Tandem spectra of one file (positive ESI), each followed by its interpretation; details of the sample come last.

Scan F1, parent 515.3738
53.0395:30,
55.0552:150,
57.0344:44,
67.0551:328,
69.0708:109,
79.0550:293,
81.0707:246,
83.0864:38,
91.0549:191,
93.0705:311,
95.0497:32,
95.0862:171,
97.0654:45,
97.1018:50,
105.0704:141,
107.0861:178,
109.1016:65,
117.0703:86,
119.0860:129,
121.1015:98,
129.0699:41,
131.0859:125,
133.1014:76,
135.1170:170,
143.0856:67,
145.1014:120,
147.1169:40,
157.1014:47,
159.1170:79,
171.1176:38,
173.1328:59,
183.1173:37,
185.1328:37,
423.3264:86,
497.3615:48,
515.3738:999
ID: Composition C32H51O5+; not identified further. CE 27.5.
Fragment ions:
- 53.0395 C4H5+
- 55.0552 C4H7+
- 57.0344 C3H5O+
- 67.0551 C5H7+
- 69.0708 C5H9+
- 79.0550 C6H7+
- 81.0707 C6H9+
- 83.0864 C6H11+
- 91.0549 C7H7+
- 93.0705 C7H9+
- 95.0497 C6H7O+
- 95.0862 C7H11+
- 97.0654 C6H9O+
- 97.1018 C7H13+
- 105.0704 C8H9+
- 107.0861 C8H11+
- 109.1016 C8H13+
- 117.0703 C9H9+
- 119.0860 C9H11+
- 121.1015 C9H13+
- 129.0699 C10H9+
- 131.0859 C10H11+
- 133.1014 C10H13+
- 135.1170 C10H15+
- 143.0856 C11H11+
- 145.1014 C11H13+
- 147.1169 C11H15+
- 157.1014 C12H13+
- 159.1170 C12H15+
- 171.1176 C13H15+
- 173.1328 C13H17+
- 183.1173 C14H15+
- 185.1328 C14H17+
- 423.3264 C29H43O2+
- 515.3738 C32H51O5+ precursor

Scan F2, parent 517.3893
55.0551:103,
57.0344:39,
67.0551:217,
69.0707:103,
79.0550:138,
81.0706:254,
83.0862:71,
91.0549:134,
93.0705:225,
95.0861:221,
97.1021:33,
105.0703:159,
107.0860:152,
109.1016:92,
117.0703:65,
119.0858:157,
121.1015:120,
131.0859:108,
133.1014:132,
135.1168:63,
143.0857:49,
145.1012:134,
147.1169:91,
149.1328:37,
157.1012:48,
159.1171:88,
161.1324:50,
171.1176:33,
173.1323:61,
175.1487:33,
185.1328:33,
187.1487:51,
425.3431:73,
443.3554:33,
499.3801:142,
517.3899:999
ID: Composition C32H53O5+; not identified further. CE 27.5.
Fragment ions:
- 55.0551 C4H7+
- 57.0344 C3H5O+
- 67.0551 C5H7+
- 69.0707 C5H9+
- 79.0550 C6H7+
- 81.0706 C6H9+
- 83.0862 C6H11+
- 91.0549 C7H7+
- 93.0705 C7H9+
- 95.0861 C7H11+
- 97.1021 C7H13+
- 105.0703 C8H9+
- 107.0860 C8H11+
- 109.1016 C8H13+
- 117.0703 C9H9+
- 119.0858 C9H11+
- 121.1015 C9H13+
- 131.0859 C10H11+
- 133.1014 C10H13+
- 135.1168 C10H15+
- 143.0857 C11H11+
- 145.1012 C11H13+
- 147.1169 C11H15+
- 149.1328 C11H17+
- 157.1012 C12H13+
- 159.1171 C12H15+
- 161.1324 C12H17+
- 171.1176 C13H15+
- 173.1323 C13H17+
- 175.1487 C13H19+
- 185.1328 C14H17+
- 187.1487 C14H19+
- 425.3431 C29H45O2+
- 499.3801 C32H51O4+
- 517.3899 C32H53O5+ precursor

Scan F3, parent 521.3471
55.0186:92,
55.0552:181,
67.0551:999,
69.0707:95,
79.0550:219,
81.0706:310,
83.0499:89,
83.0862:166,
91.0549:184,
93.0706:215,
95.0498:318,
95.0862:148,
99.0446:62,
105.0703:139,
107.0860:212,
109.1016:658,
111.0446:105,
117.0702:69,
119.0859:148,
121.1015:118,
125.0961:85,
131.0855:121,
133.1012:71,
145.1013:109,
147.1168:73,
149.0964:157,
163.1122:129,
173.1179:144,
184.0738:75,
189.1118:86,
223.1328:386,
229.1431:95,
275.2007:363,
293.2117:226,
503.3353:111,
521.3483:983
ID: Composition C30H49O7+; not identified further. CE 27.5.
Fragment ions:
- 55.0186 C3H3O+
- 55.0552 C4H7+
- 67.0551 C5H7+
- 69.0707 C5H9+
- 79.0550 C6H7+
- 81.0706 C6H9+
- 83.0499 C5H7O+
- 83.0862 C6H11+
- 91.0549 C7H7+
- 93.0706 C7H9+
- 95.0498 C6H7O+
- 95.0862 C7H11+
- 99.0446 C5H7O2+
- 105.0703 C8H9+
- 107.0860 C8H11+
- 109.1016 C8H13+
- 111.0446 C6H7O2+
- 117.0702 C9H9+
- 119.0859 C9H11+
- 121.1015 C9H13+
- 125.0961 C8H13O+
- 131.0855 C10H11+
- 133.1012 C10H13+
- 145.1013 C11H13+
- 147.1168 C11H15+
- 149.0964 C10H13O+
- 163.1122 C11H15O+
- 173.1179 C9H17O3+
- 189.1118 C9H17O4+
- 223.1328 C13H19O3+
- 229.1431 C12H21O4+
- 275.2007 C18H27O2+
- 293.2117 C18H29O3+
- 521.3483 C30H49O7+ precursor

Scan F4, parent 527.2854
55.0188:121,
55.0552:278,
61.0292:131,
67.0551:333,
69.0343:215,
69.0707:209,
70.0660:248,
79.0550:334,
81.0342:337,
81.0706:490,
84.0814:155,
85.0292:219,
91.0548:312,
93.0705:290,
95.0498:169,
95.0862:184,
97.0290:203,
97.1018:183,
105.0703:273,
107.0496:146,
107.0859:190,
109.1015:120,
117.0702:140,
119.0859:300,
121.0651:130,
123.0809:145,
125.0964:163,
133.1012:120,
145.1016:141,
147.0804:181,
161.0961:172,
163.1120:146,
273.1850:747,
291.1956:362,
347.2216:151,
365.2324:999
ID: Formula only (level 4): ion C27H43O10+; adduct uncertain. CE 27.5.
Fragment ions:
- 55.0188 C3H3O+
- 55.0552 C4H7+
- 61.0292 C2H5O2+
- 67.0551 C5H7+
- 69.0343 C4H5O+
- 69.0707 C5H9+
- 79.0550 C6H7+
- 81.0342 C5H5O+
- 81.0706 C6H9+
- 85.0292 C4H5O2+
- 91.0548 C7H7+
- 93.0705 C7H9+
- 95.0498 C6H7O+
- 95.0862 C7H11+
- 97.0290 C5H5O2+
- 97.1018 C7H13+
- 105.0703 C8H9+
- 107.0496 C7H7O+
- 107.0859 C8H11+
- 109.1015 C8H13+
- 117.0702 C9H9+
- 119.0859 C9H11+
- 121.0651 C8H9O+
- 123.0809 C8H11O+
- 125.0964 C8H13O+
- 133.1012 C10H13+
- 145.1016 C11H13+
- 147.0804 C10H11O+
- 161.0961 C11H13O+
- 163.1120 C11H15O+
- 273.1850 C18H25O2+
- 291.1956 C18H27O3+
- 347.2216 C21H31O4+
- 365.2324 C21H33O5+

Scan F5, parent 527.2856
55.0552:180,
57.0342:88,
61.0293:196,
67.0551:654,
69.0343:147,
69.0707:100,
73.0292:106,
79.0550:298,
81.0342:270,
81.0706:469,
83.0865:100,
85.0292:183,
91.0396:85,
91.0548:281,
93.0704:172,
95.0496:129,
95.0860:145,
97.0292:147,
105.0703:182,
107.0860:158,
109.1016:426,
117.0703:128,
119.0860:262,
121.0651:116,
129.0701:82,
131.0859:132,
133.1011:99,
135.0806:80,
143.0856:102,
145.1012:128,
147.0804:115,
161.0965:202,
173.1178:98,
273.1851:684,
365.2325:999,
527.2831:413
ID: Composition C27H43O10+; not identified further. CE 27.5.
Fragment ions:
- 55.0552 C4H7+
- 57.0342 C3H5O+
- 61.0293 C2H5O2+
- 67.0551 C5H7+
- 69.0343 C4H5O+
- 69.0707 C5H9+
- 73.0292 C3H5O2+
- 79.0550 C6H7+
- 81.0342 C5H5O+
- 81.0706 C6H9+
- 83.0865 C6H11+
- 85.0292 C4H5O2+
- 91.0396 C3H7O3+
- 91.0548 C7H7+
- 93.0704 C7H9+
- 95.0496 C6H7O+
- 95.0860 C7H11+
- 97.0292 C5H5O2+
- 105.0703 C8H9+
- 107.0860 C8H11+
- 109.1016 C8H13+
- 117.0703 C9H9+
- 119.0860 C9H11+
- 121.0651 C8H9O+
- 129.0701 C10H9+
- 131.0859 C10H11+
- 133.1011 C10H13+
- 135.0806 C9H11O+
- 143.0856 C11H11+
- 145.1012 C11H13+
- 147.0804 C10H11O+
- 161.0965 C11H13O+
- 173.1178 C9H17O3+
- 273.1851 C18H25O2+
- 365.2325 C21H33O5+
- 527.2831 C27H43O10+ precursor

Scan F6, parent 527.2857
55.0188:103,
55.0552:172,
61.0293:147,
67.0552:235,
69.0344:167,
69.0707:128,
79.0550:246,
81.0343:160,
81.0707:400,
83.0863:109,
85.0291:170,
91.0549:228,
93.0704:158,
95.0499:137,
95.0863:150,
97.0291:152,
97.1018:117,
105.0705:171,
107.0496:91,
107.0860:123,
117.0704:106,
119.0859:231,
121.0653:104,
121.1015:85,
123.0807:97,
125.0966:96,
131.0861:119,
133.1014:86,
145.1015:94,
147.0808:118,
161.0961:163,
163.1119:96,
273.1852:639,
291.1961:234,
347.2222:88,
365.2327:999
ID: Composition C27H43O10+; not identified further. CE 27.5.
Fragment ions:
- 55.0188 C3H3O+
- 55.0552 C4H7+
- 61.0293 C2H5O2+
- 67.0552 C5H7+
- 69.0344 C4H5O+
- 69.0707 C5H9+
- 79.0550 C6H7+
- 81.0343 C5H5O+
- 81.0707 C6H9+
- 83.0863 C6H11+
- 85.0291 C4H5O2+
- 91.0549 C7H7+
- 93.0704 C7H9+
- 95.0499 C6H7O+
- 95.0863 C7H11+
- 97.0291 C5H5O2+
- 97.1018 C7H13+
- 105.0705 C8H9+
- 107.0496 C7H7O+
- 107.0860 C8H11+
- 117.0704 C9H9+
- 119.0859 C9H11+
- 121.0653 C8H9O+
- 121.1015 C9H13+
- 123.0807 C8H11O+
- 125.0966 C8H13O+
- 131.0861 C10H11+
- 133.1014 C10H13+
- 145.1015 C11H13+
- 147.0808 C10H11O+
- 161.0961 C11H13O+
- 163.1119 C11H15O+
- 273.1852 C18H25O2+
- 291.1961 C18H27O3+
- 347.2222 C21H31O4+
- 365.2327 C21H33O5+

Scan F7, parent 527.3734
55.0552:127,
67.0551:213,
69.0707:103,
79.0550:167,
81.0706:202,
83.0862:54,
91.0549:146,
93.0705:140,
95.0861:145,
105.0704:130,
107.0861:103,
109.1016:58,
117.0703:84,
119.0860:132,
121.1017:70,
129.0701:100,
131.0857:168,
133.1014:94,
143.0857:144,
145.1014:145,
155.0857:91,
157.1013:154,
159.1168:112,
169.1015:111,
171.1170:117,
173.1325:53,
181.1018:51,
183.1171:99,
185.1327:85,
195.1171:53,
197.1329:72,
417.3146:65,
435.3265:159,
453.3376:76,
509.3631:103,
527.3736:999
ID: Composition C33H51O5+; not identified further. CE 27.5.
Fragment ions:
- 55.0552 C4H7+
- 67.0551 C5H7+
- 69.0707 C5H9+
- 79.0550 C6H7+
- 81.0706 C6H9+
- 83.0862 C6H11+
- 91.0549 C7H7+
- 93.0705 C7H9+
- 95.0861 C7H11+
- 105.0704 C8H9+
- 107.0861 C8H11+
- 109.1016 C8H13+
- 117.0703 C9H9+
- 119.0860 C9H11+
- 121.1017 C9H13+
- 129.0701 C10H9+
- 131.0857 C10H11+
- 133.1014 C10H13+
- 143.0857 C11H11+
- 145.1014 C11H13+
- 155.0857 C12H11+
- 157.1013 C12H13+
- 159.1168 C12H15+
- 169.1015 C13H13+
- 171.1170 C13H15+
- 173.1325 C13H17+
- 181.1018 C14H13+
- 183.1171 C14H15+
- 185.1327 C14H17+
- 195.1171 C15H15+
- 197.1329 C15H17+
- 435.3265 C30H43O2+
- 453.3376 C30H45O3+
- 509.3631 C33H49O4+
- 527.3736 C33H51O5+ precursor

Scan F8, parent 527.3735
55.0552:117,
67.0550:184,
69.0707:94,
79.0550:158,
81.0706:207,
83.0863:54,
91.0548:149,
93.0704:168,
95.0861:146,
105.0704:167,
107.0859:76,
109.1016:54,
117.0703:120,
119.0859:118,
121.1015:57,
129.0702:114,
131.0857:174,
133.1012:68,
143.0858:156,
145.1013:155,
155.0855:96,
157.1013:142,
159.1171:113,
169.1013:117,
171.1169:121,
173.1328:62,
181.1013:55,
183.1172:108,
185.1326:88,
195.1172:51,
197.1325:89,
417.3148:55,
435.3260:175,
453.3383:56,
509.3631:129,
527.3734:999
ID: Composition C33H51O5+; not identified further. CE 27.5.
Fragment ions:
- 55.0552 C4H7+
- 67.0550 C5H7+
- 69.0707 C5H9+
- 79.0550 C6H7+
- 81.0706 C6H9+
- 83.0863 C6H11+
- 91.0548 C7H7+
- 93.0704 C7H9+
- 95.0861 C7H11+
- 105.0704 C8H9+
- 107.0859 C8H11+
- 109.1016 C8H13+
- 117.0703 C9H9+
- 119.0859 C9H11+
- 121.1015 C9H13+
- 129.0702 C10H9+
- 131.0857 C10H11+
- 133.1012 C10H13+
- 143.0858 C11H11+
- 145.1013 C11H13+
- 155.0855 C12H11+
- 157.1013 C12H13+
- 159.1171 C12H15+
- 169.1013 C13H13+
- 171.1169 C13H15+
- 173.1328 C13H17+
- 181.1013 C14H13+
- 183.1172 C14H15+
- 185.1326 C14H17+
- 195.1172 C15H15+
- 197.1325 C15H17+
- 435.3260 C30H43O2+
- 453.3383 C30H45O3+
- 509.3631 C33H49O4+
- 527.3734 C33H51O5+ precursor

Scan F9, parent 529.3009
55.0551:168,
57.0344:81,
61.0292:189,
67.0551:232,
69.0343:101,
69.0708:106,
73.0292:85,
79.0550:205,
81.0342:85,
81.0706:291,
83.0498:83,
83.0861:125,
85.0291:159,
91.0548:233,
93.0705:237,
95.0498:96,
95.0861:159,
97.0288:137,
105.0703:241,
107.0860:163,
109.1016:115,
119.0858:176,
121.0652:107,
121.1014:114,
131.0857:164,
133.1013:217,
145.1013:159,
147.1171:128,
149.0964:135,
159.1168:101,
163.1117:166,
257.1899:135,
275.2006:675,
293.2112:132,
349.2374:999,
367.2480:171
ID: Composition C27H45O10+; not identified further. CE 27.5.
Candidates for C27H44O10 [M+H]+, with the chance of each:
- CCC=CCC1C(=O)C=CC1CCCCCCCC(=O)OCC(O)COC1OC(CO)C(O)C(O)C1O 0.11
- none of these 0.89
Fragment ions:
- 55.0551 C4H7+
- 57.0344 C3H5O+
- 61.0292 C2H5O2+
- 67.0551 C5H7+
- 69.0343 C4H5O+
- 69.0708 C5H9+
- 73.0292 C3H5O2+
- 79.0550 C6H7+
- 81.0342 C5H5O+
- 81.0706 C6H9+
- 83.0498 C5H7O+
- 83.0861 C6H11+
- 85.0291 C4H5O2+
- 91.0548 C7H7+
- 93.0705 C7H9+
- 95.0498 C6H7O+
- 95.0861 C7H11+
- 97.0288 C5H5O2+
- 105.0703 C8H9+
- 107.0860 C8H11+
- 109.1016 C8H13+
- 119.0858 C9H11+
- 121.0652 C8H9O+
- 121.1014 C9H13+
- 131.0857 C10H11+
- 133.1013 C10H13+
- 145.1013 C11H13+
- 147.1171 C11H15+
- 149.0964 C10H13O+
- 159.1168 C12H15+
- 163.1117 C11H15O+
- 257.1899 C18H25O+
- 275.2006 C18H27O2+
- 293.2112 C18H29O3+
- 349.2374 C21H33O4+
- 367.2480 C21H35O5+

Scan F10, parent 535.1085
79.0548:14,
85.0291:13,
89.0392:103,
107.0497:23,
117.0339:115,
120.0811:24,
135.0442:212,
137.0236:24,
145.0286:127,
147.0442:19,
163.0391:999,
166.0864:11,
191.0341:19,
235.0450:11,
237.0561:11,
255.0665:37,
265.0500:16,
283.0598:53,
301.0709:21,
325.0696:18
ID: Composition C24H23O14+; not identified further. CE 27.5.
Fragment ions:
- 89.0392 C7H5+
- 117.0339 C8H5O+
- 135.0442 C8H7O2+
- 145.0286 C9H5O2+
- 163.0391 C9H7O3+

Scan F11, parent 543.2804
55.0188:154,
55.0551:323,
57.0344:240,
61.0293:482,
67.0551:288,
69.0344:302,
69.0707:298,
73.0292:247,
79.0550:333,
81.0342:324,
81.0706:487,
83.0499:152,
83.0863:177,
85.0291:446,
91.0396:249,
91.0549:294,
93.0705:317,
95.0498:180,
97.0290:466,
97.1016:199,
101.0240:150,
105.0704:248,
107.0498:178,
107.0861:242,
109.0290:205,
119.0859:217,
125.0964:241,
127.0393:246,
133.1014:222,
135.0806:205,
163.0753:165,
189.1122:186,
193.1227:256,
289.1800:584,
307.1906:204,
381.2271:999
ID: Composition C27H43O11+; not identified further. CE 27.5.
Fragment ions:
- 55.0188 C3H3O+
- 55.0551 C4H7+
- 57.0344 C3H5O+
- 61.0293 C2H5O2+
- 67.0551 C5H7+
- 69.0344 C4H5O+
- 69.0707 C5H9+
- 73.0292 C3H5O2+
- 79.0550 C6H7+
- 81.0342 C5H5O+
- 81.0706 C6H9+
- 83.0499 C5H7O+
- 83.0863 C6H11+
- 85.0291 C4H5O2+
- 91.0396 C3H7O3+
- 91.0549 C7H7+
- 93.0705 C7H9+
- 95.0498 C6H7O+
- 97.0290 C5H5O2+
- 97.1016 C7H13+
- 101.0240 C4H5O3+
- 105.0704 C8H9+
- 107.0498 C7H7O+
- 107.0861 C8H11+
- 109.0290 C6H5O2+
- 119.0859 C9H11+
- 125.0964 C8H13O+
- 127.0393 C6H7O3+
- 133.1014 C10H13+
- 135.0806 C9H11O+
- 163.0753 C10H11O2+
- 189.1122 C9H17O4+
- 193.1227 C12H17O2+
- 289.1800 C18H25O3+
- 307.1906 C18H27O4+
- 381.2271 C21H33O6+

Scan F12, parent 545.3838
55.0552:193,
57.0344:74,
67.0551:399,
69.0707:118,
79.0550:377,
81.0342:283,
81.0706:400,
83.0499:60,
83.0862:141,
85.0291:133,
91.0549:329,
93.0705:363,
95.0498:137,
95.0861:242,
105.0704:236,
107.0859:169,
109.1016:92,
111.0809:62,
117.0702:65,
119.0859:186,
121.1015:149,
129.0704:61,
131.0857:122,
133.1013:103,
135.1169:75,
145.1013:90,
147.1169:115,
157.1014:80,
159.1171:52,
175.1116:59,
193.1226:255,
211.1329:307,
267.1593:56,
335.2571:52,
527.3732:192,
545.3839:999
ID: Composition C33H53O6+; not identified further. CE 27.5.
Fragment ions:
- 55.0552 C4H7+
- 57.0344 C3H5O+
- 67.0551 C5H7+
- 69.0707 C5H9+
- 79.0550 C6H7+
- 81.0342 C5H5O+
- 81.0706 C6H9+
- 83.0499 C5H7O+
- 83.0862 C6H11+
- 85.0291 C4H5O2+
- 91.0549 C7H7+
- 93.0705 C7H9+
- 95.0498 C6H7O+
- 95.0861 C7H11+
- 105.0704 C8H9+
- 107.0859 C8H11+
- 109.1016 C8H13+
- 111.0809 C7H11O+
- 117.0702 C9H9+
- 119.0859 C9H11+
- 121.1015 C9H13+
- 129.0704 C10H9+
- 131.0857 C10H11+
- 133.1013 C10H13+
- 135.1169 C10H15+
- 145.1013 C11H13+
- 147.1169 C11H15+
- 157.1014 C12H13+
- 159.1171 C12H15+
- 175.1116 C12H15O+
- 193.1226 C12H17O2+
- 211.1329 C12H19O3+
- 267.1593 C15H23O4+
- 527.3732 C33H51O5+
- 545.3839 C33H53O6+ precursor

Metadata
Source given for the study: Begonia cucullata
Instrument: Q Exactive
Study: Reference metabolome of Begonia cucullata, several tissues, redundant spectra removed
